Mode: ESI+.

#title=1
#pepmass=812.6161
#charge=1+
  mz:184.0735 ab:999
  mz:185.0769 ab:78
Likely formula C46H86NO8P ([M+H]+, ion C46H87NO8P+). Likely class: Glycerophospholipids.
Peak assignments: 184.0735 = C5H15NO4P+

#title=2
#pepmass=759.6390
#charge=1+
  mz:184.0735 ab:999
SM 38:1;O2, C43H87N2O6P, [M+H]+; sphingomyelin by its class-specific fragments.
Peak assignments: 184.0735 = C5H15NO4P+

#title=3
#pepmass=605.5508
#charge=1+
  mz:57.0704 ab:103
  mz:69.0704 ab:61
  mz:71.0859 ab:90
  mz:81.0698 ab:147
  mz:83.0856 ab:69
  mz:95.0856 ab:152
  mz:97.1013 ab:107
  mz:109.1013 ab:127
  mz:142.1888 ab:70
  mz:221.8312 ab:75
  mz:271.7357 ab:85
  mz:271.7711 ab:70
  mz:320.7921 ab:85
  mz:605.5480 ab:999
Composition C39H73O4+; not identified further. Likely class: Glycerolipids.
Peak assignments: 605.5480 = precursor | 109.1013 = C8H13+ | 97.1013 = C7H13+ | 95.0856 = C7H11+ | 83.0856 = C6H11+ | 81.0698 = C6H9+ | 71.0859 = C5H11+ | 69.0704 = C5H9+ | 57.0704 = C4H9+

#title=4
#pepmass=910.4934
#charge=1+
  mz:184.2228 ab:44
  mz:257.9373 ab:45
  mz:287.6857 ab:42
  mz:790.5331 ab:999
No confident match or formula.

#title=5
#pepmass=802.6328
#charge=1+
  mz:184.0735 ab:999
Lipid: PC 37:1 (C45H88NO8P, [M+H]+).
Peak assignments: 184.0735 = C5H15NO4P+

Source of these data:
Sample origin: Homo sapiens
Instrument: Thermo Q Exactive Orbitrap
Study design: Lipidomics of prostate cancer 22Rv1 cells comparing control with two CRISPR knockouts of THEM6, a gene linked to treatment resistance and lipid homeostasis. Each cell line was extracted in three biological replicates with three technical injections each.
Run details: strain: 22Rv1; extract: butanol-methanol 1:1; material: prostate cancer cells; genotype: THEM6 knockout 2 (CRISPR); chromatography: Reversed phase; Acquity CSH C18 (100 x 2.1mm, 1.7um)
Project: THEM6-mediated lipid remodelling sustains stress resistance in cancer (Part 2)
